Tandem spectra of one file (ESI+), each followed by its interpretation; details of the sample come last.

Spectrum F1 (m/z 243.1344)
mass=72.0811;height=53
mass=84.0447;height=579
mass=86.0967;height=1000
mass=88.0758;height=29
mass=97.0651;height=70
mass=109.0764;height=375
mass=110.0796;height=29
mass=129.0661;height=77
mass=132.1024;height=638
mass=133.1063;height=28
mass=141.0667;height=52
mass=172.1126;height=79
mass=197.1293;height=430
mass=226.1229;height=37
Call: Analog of Pyroglutamylvaline (CC(C)C(NC(=O)C1CCC(=O)N1)C(=O)O); mass difference +14.0157, +CH2. Formula C11H18N2O4, [M+H]+. Treat the relationship as a lead only. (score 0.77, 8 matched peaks). tR 145 s.
Assigned peaks: 197.1293: C10H17N2O2+ (loss of CH2O2); 132.1024: C6H14NO2+; 129.0661: C5H9N2O2+; 86.0967: C5H12N+; 84.0447: C4H6NO+; 72.0811: C4H10N+

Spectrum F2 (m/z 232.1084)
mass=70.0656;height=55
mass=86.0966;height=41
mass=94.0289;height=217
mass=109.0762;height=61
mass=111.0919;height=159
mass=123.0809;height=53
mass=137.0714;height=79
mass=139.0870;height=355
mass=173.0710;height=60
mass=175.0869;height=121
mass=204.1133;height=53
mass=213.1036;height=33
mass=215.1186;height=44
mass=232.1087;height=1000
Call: Ion C12H14N3O2+, likely [M+H]+ of C12H13N3O2; structure open. Estimated probability 0.95. tR 147 s.
Assigned peaks: 232.1087: C12H14N3O2+ (precursor); 204.1133: C11H14N3O+ (loss of CO); 175.0869: C10H11N2O+ (loss of C2H3NO); 173.0710: C10H9N2O+ (loss of C2H5NO); 139.0870: C7H11N2O+ (loss of C5H3NO); 137.0714: C7H9N2O+ (loss of C5H5NO); 123.0809: C8H11O+; 111.0919: C6H11N2+; 109.0762: C6H9N2+; 94.0289: C5H4NO+; 70.0656: C4H8N+

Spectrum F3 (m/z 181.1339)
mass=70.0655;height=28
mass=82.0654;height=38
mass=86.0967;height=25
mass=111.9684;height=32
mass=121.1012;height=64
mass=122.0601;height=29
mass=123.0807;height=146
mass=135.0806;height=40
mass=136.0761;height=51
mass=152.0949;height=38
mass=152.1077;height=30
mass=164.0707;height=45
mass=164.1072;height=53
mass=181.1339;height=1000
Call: Composition C10H17N2O+; not identified further. Estimated probability 0.99. tR 147 s.
Assigned peaks: 181.1339: C10H17N2O+ (precursor); 164.1072: C10H14NO+ (loss of NH3); 152.1077: C9H14NO+ (loss of CH3N); 152.0949: C8H12N2O+•; 136.0761: C8H10NO+ (loss of C2H7N); 135.0806: C9H11O+ (loss of CH6N2); 123.0807: C8H11O+ (loss of C2H6N2); 122.0601: C7H8NO+ (loss of C3H9N); 121.1012: C9H13+ (loss of CH4N2O); 86.0967: C5H12N+ (loss of C5H5NO); 82.0654: C5H8N+ (loss of C5H9NO); 70.0655: C4H8N+

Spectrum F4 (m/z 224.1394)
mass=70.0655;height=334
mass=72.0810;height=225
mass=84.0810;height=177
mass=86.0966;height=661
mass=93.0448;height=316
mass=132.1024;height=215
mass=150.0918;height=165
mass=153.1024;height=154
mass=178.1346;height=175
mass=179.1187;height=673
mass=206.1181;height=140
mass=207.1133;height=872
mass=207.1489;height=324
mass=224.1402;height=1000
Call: Ion C11H18N3O2+, likely [M+H]+ of C11H17N3O2; structure open. Estimated probability 0.80. tR 147 s.
Assigned peaks: 224.1402: C11H18N3O2+ (precursor); 207.1133: C11H15N2O2+ (loss of NH3); 179.1187: C10H15N2O+ (loss of CH3NO); 178.1346: C10H16N3+ (loss of CH2O2); 153.1024: C8H13N2O+ (loss of C3H5NO); 150.0918: C9H12NO+ (loss of C2H6N2O); 132.1024: C6H14NO2+ (loss of C5H4N2); 93.0448: C5H5N2+; 86.0966: C5H12N+; 84.0810: C5H10N+; 72.0810: C4H10N+; 70.0655: C4H8N+

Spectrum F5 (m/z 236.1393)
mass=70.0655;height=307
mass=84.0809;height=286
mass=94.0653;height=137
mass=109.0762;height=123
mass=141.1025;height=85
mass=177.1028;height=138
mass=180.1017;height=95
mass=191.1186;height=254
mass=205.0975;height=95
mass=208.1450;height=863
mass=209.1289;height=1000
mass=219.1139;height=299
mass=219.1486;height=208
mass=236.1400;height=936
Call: Composition C12H18N3O2+; not identified further. Estimated probability 0.91. tR 147 s.
Assigned peaks: 236.1400: C12H18N3O2+ (precursor); 219.1139: C12H15N2O2+ (loss of NH3); 209.1289: C11H17N2O2+ (loss of HCN); 208.1450: C11H18N3O+ (loss of CO); 205.0975: C11H13N2O2+ (loss of CH5N); 191.1186: C11H15N2O+ (loss of CH3NO); 180.1017: C10H14NO2+ (loss of C2H4N2); 177.1028: C10H13N2O+ (loss of C2H5NO); 141.1025: C7H13N2O+ (loss of C5H5NO); 109.0762: C6H9N2+; 94.0653: C6H8N+; 84.0809: C5H10N+; 70.0655: C4H8N+

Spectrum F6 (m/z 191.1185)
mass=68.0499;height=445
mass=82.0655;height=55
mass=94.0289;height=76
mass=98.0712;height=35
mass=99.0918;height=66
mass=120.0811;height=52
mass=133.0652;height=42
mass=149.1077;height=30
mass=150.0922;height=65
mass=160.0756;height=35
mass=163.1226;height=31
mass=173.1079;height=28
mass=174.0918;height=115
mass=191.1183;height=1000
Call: Composition C11H15N2O+; not identified further. Estimated probability 0.97. tR 148 s.
Assigned peaks: 191.1183: C11H15N2O+ (precursor); 174.0918: C11H12NO+ (loss of NH3); 173.1079: C11H13N2+ (loss of H2O); 163.1226: C10H15N2+ (loss of CO); 160.0756: C10H10NO+ (loss of CH5N); 150.0922: C9H12NO+ (loss of C2H3N); 149.1077: C9H13N2+ (loss of C2H2O); 133.0652: C9H9O+ (loss of C2H6N2); 120.0811: C8H10N+ (loss of C3H5NO); 99.0918: C5H11N2+ (loss of C6H4O); 94.0289: C5H4NO+ (loss of C6H11N); 82.0655: C5H8N+; 68.0499: C4H6N+

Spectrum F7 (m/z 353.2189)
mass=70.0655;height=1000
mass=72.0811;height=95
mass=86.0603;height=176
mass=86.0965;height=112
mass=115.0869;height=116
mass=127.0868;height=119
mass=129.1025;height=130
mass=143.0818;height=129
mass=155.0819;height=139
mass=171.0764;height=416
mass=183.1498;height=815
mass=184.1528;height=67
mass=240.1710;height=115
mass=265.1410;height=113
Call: Ion C17H29N4O4+, likely [M+H]+ of C17H28N4O4; structure open. Estimated probability 0.98. tR 149 s.
Assigned peaks: 240.1710: C12H22N3O2+; 183.1498: C10H19N2O+; 171.0764: C7H11N2O3+; 155.0819: C7H11N2O2+; 143.0818: C6H11N2O2+; 129.1025: C6H13N2O+; 127.0868: C6H11N2O+; 115.0869: C5H11N2O+; 86.0965: C5H12N+; 86.0603: C4H8NO+; 72.0811: C4H10N+; 70.0655: C4H8N+

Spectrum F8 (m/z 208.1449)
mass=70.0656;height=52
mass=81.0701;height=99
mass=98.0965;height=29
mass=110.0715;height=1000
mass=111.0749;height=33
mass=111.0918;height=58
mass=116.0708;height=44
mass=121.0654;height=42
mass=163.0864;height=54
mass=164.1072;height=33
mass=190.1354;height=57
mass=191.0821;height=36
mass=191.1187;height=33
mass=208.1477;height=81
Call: Composition C11H18N3O+; not identified further. Estimated probability 1.00. tR 150 s.
Assigned peaks: 163.0864: C9H11N2O+ (loss of C2H7N); 121.0654: C8H9O+ (loss of C3H9N3); 111.0918: C6H11N2+ (loss of C5H7NO); 110.0715: C5H8N3+ (loss of C6H10O); 81.0701: C6H9+; 70.0656: C4H8N+

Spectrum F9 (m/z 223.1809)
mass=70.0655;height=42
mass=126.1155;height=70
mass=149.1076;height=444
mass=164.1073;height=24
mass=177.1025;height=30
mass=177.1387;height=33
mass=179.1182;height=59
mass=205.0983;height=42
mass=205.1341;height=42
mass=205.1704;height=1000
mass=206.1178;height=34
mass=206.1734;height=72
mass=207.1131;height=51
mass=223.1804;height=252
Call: Ion C13H23N2O+, likely [M+H]+ of C13H22N2O; structure open. Estimated probability 0.75. tR 153 s.
Assigned peaks: 223.1804: C13H23N2O+ (precursor); 205.1704: C13H21N2+ (loss of H2O); 179.1182: C10H15N2O+ (loss of C3H8); 149.1076: C9H13N2+ (loss of C4H10O); 70.0655: C4H8N+

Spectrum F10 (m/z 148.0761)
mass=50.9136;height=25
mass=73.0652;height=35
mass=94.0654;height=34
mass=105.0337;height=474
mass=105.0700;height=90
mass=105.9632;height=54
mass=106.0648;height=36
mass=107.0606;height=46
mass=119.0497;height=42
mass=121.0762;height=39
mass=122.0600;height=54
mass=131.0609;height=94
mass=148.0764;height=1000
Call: Composition C9H10NO+; not identified further. Estimated probability 0.96. tR 154 s.
Assigned peaks: 148.0764: C9H10NO+ (precursor); 122.0600: C7H8NO+ (loss of C2H2); 119.0497: C8H7O+ (loss of CH3N); 106.0648: C7H8N+ (loss of C2H2O); 105.0700: C8H9+ (loss of HNCO); 105.0337: C7H5O+ (loss of C2H5N); 94.0654: C6H8N+ (loss of C3H2O)

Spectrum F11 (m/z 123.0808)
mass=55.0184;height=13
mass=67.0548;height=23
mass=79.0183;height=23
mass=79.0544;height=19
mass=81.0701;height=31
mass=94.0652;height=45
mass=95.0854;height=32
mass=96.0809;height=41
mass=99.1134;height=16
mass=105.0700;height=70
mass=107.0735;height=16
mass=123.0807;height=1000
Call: Composition C8H11O+; not identified further. Estimated probability 0.98. tR 155 s.
Assigned peaks: 123.0807: C8H11O+ (precursor); 105.0700: C8H9+ (loss of H2O); 95.0854: C7H11+ (loss of CO); 81.0701: C6H9+ (loss of C2H2O); 79.0544: C6H7+ (loss of C2H4O); 79.0183: C5H3O+ (loss of C3H8); 67.0548: C5H7+ (loss of C3H4O); 55.0184: C3H3O+ (loss of C5H8)

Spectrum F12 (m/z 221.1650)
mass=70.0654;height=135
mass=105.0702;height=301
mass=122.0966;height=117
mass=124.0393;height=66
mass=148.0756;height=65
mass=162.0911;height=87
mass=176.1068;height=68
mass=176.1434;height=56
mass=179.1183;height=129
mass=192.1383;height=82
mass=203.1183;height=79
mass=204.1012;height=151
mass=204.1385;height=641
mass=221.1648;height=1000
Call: Ion C13H21N2O+, likely [M+H]+ of C13H20N2O; structure open. Estimated probability 0.86. tR 156 s.
Assigned peaks: 221.1648: C13H21N2O+ (precursor); 204.1385: C13H18NO+ (loss of NH3); 192.1383: C12H18NO+ (loss of CH3N); 179.1183: C10H15N2O+ (loss of C3H6); 176.1434: C12H18N+ (loss of CH3NO); 176.1068: C11H14NO+ (loss of C2H7N); 162.0911: C10H12NO+ (loss of C3H9N); 148.0756: C9H10NO+ (loss of C4H11N); 122.0966: C8H12N+ (loss of C5H9NO); 105.0702: C8H9+; 70.0654: C4H8N+

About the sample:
Species: Homo sapiens
Acquired on: Q Exactive
Run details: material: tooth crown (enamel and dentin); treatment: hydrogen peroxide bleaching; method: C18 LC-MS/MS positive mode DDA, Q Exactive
Project: phase 3 300 human teeth samples
Keywords: teeth, Specialized metabolites, Bleaching
Accession: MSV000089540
